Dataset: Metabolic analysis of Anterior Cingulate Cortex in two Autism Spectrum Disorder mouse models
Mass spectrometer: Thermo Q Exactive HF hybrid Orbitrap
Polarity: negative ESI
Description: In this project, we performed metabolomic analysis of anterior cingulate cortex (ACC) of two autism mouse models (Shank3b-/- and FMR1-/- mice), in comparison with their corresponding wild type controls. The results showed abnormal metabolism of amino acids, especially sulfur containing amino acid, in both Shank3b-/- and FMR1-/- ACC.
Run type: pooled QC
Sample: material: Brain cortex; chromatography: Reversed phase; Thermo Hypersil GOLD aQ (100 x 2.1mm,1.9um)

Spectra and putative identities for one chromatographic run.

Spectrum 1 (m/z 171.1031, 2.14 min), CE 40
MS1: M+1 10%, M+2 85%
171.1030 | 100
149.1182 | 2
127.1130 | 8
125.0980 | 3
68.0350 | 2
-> The ion is C9H15O3-.
Fragment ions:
125.0980: C8H13O- loss of CH2O2
127.1130: C8H15O- loss of CO2
171.1030: C9H15O3- precursor

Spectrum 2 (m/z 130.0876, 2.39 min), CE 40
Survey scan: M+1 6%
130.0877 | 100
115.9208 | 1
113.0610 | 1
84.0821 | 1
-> The ion is C6H12NO2-. Class: Carboxylic acids and derivatives.
Fragment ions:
84.0821: C5H10N- loss of CH2O2
113.0610: C6H9O2- loss of NH3
130.0877: C6H12NO2- precursor

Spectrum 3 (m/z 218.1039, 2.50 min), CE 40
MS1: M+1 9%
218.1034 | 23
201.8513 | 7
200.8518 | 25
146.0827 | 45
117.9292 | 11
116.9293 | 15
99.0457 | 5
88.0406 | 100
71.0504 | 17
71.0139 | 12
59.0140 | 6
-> Tentative: pantothenic acid (C9H17NO5, [M-H]-), CC(C)(CO)C(O)C(=O)NCCC(=O)O, or a close isomer. (Organooxygen compounds).
Fragment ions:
59.0140: C2H3O2-
71.0139: C3H3O2-
71.0504: C4H7O-
88.0406: C3H6NO2-
99.0457: C5H7O2-
146.0827: C6H12NO3- loss of C3H4O2
218.1034: C9H16NO5- precursor

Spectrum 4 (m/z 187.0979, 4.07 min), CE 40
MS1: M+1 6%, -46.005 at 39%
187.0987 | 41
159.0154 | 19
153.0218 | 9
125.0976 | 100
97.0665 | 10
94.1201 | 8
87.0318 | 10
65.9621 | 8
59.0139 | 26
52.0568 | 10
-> The ion is C9H15O4-.
Fragment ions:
59.0139: C2H3O2-
97.0665: C6H9O- loss of C3H6O3
125.0976: C8H13O- loss of CH2O3
187.0987: C9H15O4- precursor

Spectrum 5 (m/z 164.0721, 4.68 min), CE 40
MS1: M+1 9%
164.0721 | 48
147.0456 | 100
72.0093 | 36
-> C9H11NO2, seen as [M-H]-; assigned to Phenylalanine, NC(Cc1ccccc1)C(=O)O. Class: Carboxylic acids and derivatives.
Fragment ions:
72.0093: C2H2NO2- loss of C7H8
147.0456: C9H7O2- loss of NH3
164.0721: C9H10NO2- precursor
Ranked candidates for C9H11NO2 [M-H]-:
Phenylalanine, NC(Cc1ccccc1)C(=O)O 0.97
not listed 0.03

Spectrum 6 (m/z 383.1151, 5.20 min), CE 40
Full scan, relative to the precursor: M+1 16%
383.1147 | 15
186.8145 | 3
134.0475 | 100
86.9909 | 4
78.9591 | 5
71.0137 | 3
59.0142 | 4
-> C14H20N6O5S, seen as [M-H]-; assigned to S-adenosylhomocysteine, Nc1ncnc2c1ncn2C1OC(CSCCC(N)C(=O)O)C(O)C1O. Class: 5'-deoxyribonucleosides.
Fragment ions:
59.0142: C2H3O2- acetate or sugar cross-ring ion
86.9909: C3H3OS-
134.0475: C5H4N5- deprotonated adenine
383.1147: C14H19N6O5S- precursor
Ranked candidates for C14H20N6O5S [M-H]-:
S-adenosylhomocysteine, Nc1ncnc2c1ncn2C1OC(CSCCC(N)C(=O)O)C(O)C1O 0.93
not listed 0.07

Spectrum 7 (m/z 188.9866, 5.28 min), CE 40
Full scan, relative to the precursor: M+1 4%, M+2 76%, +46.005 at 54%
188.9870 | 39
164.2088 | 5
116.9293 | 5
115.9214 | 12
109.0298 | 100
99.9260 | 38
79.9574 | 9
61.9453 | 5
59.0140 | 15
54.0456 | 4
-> Ion C6H5O5S-, likely [M-H]- of C6H6O5S; structure open.
Fragment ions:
59.0140: C2H3O2-
109.0298: C6H5O2- loss of SO3
188.9870: C6H5O5S- precursor
Ranked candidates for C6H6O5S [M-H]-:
Pyrocatechol sulfate, O=S(=O)(O)Oc1ccccc1O 0.13
Quinol sulfate, O=S(=O)(O)Oc1ccc(O)cc1 0.04
resorcinol sulfate, O=S(=O)(O)Oc1cccc(O)c1 0.03
not listed 0.80

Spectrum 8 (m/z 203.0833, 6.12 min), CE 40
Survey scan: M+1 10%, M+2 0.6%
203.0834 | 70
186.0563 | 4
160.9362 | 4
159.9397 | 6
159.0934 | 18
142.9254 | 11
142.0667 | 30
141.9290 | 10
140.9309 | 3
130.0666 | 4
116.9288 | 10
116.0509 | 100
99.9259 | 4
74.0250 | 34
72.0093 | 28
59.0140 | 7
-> Tryptophan, C11H12N2O2, [M-H]-, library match (level 2). SMILES NC(Cc1c[nH]c2ccccc12)C(=O)O Regioisomers cannot be ruled out by MS2.
Fragment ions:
72.0093: C2H2NO2-
74.0250: C2H4NO2- glycinate
116.0509: C8H6N- (*c1c[nH]c2ccccc12)
130.0666: C9H8N- (*Cc1c[nH]c2ccccc12)
142.0667: C10H8N- loss of CH3NO2
159.0934: C10H11N2- loss of CO2
186.0563: C11H8NO2- loss of NH3
203.0834: C11H11N2O2- precursor

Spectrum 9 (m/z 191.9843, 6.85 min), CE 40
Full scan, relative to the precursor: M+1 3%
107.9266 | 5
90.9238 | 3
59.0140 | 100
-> Not annotated.

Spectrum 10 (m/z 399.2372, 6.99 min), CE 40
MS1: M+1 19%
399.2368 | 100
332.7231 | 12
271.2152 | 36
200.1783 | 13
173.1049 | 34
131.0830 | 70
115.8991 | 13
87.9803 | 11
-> Ion C17H31N6O5-, likely [M-H]- of C17H32N6O5; structure open.
Fragment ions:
131.0830: C5H11N2O2-
173.1049: C6H13N4O2-
271.2152: C13H27N4O2-
399.2368: C17H31N6O5- precursor

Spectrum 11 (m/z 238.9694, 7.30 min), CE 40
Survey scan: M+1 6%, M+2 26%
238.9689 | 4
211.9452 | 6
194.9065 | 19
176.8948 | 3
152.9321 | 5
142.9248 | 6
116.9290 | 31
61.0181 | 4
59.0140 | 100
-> No confident match or formula.

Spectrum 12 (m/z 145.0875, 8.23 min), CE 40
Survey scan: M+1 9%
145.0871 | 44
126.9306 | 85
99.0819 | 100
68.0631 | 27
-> The ion is C7H13O3-.
Fragment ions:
99.0819: C6H11O- loss of CH2O2
145.0871: C7H13O3- precursor

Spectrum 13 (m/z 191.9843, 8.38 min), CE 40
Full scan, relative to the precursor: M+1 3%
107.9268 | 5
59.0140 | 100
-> Unknown.

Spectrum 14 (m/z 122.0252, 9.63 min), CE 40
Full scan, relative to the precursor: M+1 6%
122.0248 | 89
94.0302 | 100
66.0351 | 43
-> Ion C6H4NO2-, likely [M-H]- of C6H5NO2; structure open.
Fragment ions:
66.0351: C4H4N- loss of C2O2
94.0302: C5H4NO- loss of CO
122.0248: C6H4NO2- precursor
Ranked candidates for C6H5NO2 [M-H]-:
1H-pyrrole-2,5-dicarbaldehyde, O=Cc1ccc(C=O)[nH]1 0.08
1H-pyrrole-2,4-dicarbaldehyde, O=Cc1c[nH]c(C=O)c1 0.05
not listed 0.87

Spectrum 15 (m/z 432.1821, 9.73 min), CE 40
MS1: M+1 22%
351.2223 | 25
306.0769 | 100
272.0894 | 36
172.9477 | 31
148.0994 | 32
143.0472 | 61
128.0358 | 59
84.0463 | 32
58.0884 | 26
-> Ion C18H30N3O7S-, likely [M-H]- of C18H31N3O7S; structure open. Class: Carboxylic acids and derivatives.
Fragment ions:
84.0463: C4H6NO-
128.0358: C5H6NO3-
143.0472: C5H7N2O3-
272.0894: C10H14N3O6-
306.0769: C10H16N3O6S-
Ranked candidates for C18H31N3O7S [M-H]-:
CCCCCC(CC=O)SCC(NC(=O)CCC(N)C(=O)O)C(=O)NCC(=O)O 0.19
not listed 0.81

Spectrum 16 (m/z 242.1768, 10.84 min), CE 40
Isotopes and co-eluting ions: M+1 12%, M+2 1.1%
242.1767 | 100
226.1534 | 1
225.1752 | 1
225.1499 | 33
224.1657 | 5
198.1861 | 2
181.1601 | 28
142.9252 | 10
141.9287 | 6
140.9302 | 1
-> Ion C13H24NO3-, likely [M-H]- of C13H25NO3; structure open. Class: Fatty Acyls.
Fragment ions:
181.1601: C12H21O- loss of CH3NO2
198.1861: C12H24NO- loss of CO2
224.1657: C13H22NO2- loss of H2O
225.1499: C13H21O3- loss of NH3
242.1767: C13H24NO3- precursor
Ranked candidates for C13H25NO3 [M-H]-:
13-amino-13-oxotridecanoic acid, NC(=O)CCCCCCCCCCCC(=O)O (in silico) 0.17
not listed 0.83

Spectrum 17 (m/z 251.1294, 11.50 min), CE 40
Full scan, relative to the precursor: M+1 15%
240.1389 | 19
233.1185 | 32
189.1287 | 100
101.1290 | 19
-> Ion C14H19O4-, likely [M-H]- of C14H20O4; structure open.
Fragment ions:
189.1287: C13H17O- loss of CH2O3
233.1185: C14H17O3- loss of H2O

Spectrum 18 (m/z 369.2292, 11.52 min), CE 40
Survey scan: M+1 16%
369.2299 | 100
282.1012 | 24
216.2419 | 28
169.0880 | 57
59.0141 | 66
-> The ion is C20H33O6-.
Fragment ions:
59.0141: C2H3O2-
169.0880: C9H13O3-
369.2299: C20H33O6- precursor
Ranked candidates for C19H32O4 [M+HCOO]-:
1-Acetoxy-2-hydroxy-16-heptadecyn-4-one, C#CCCCCCCCCCCCC(=O)CC(O)COC(C)=O 0.30
not listed 0.70

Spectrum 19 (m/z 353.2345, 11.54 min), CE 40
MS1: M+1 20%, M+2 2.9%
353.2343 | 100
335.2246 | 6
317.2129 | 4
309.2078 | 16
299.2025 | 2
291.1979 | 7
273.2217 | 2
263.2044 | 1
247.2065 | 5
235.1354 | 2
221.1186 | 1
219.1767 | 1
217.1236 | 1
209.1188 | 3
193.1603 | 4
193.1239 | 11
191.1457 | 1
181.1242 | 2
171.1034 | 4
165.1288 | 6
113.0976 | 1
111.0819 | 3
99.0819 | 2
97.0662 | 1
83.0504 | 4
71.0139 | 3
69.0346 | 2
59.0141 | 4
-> Level 2: dinoprost | C20H34O5 | [M-H]- | CCCCCC(O)C=CC1C(O)CC(O)C1CC=CCCCC(=O)O No standard was run, so an isomer is possible.
Fragment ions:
59.0141: C2H3O2- acetate or sugar cross-ring ion
69.0346: C4H5O-
71.0139: C3H3O2-
83.0504: C5H7O-
99.0819: C6H11O- (*C(O)CCCCC)
111.0819: C7H11O-
113.0976: C7H13O-
165.1288: C11H17O-
171.1034: C9H15O3-
181.1242: C11H17O2-
193.1239: C12H17O2-
193.1603: C13H21O-
209.1188: C12H17O3-
219.1767: C15H23O-
235.1354: C14H19O3-
247.2065: C17H27O-
291.1979: C18H27O3- loss of C2H6O2
299.2025: C20H27O2- loss of 3 H2O
309.2078: C18H29O4- loss of C2H4O
317.2129: C20H29O3- loss of 2 H2O
335.2246: C20H31O4- loss of H2O
353.2343: C20H33O5- precursor

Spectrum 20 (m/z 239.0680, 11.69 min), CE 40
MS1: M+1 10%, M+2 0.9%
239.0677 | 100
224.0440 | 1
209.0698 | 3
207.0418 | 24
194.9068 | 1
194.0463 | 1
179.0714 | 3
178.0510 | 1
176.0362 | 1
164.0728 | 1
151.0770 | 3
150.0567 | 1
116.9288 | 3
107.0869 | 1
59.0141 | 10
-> The ion is C10H11N2O5-. Class: Phenols.
Fragment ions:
59.0141: C2H3O2-
151.0770: C9H11O2- loss of CN2O3
178.0510: C9H8NO3- loss of CH3NO2
194.0463: C9H8NO4- loss of CH3NO
207.0418: C9H7N2O4- loss of CH4O
239.0677: C10H11N2O5- precursor

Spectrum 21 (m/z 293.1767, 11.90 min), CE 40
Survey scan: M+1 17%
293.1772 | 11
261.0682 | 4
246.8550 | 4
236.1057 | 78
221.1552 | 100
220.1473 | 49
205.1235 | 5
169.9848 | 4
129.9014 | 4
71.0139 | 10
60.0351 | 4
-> Ion C17H25O4-, likely [M-H]- of C17H26O4; structure open.
Fragment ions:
71.0139: C3H3O2-
205.1235: C13H17O2- loss of C4H8O2
220.1473: C14H20O2-•
221.1552: C14H21O2- loss of C3H4O2
236.1057: C13H16O4-•
293.1772: C17H25O4- precursor
Ranked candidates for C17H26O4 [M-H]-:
CC(C)(C)C1=CC(O)(CCC(=O)O)C=C(C(C)(C)C)C1=O 0.36
CCOC(=O)C1=CC(O)(C(C)(C)C)C(=O)C(C(C)(C)C)=C1 0.04
(3,5-ditert-butyl-4-hydroxyphenyl) 3-hydroxypropanoate, CC(C)(C)c1cc(OC(=O)CCO)cc(C(C)(C)C)c1O 0.04
not listed 0.56

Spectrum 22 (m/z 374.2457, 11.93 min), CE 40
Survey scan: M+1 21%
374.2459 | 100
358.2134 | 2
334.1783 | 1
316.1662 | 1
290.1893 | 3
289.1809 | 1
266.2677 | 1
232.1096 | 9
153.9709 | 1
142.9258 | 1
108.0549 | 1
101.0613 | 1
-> The ion is C21H32N3O3-. Class: Benzene and substituted derivatives.
Fragment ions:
101.0613: C5H9O2-
232.1096: C12H14N3O2-
289.1809: C18H25O3- loss of C3H7N3
290.1893: C18H26O3-•
358.2134: C20H28N3O3- loss of CH4
374.2459: C21H32N3O3- precursor
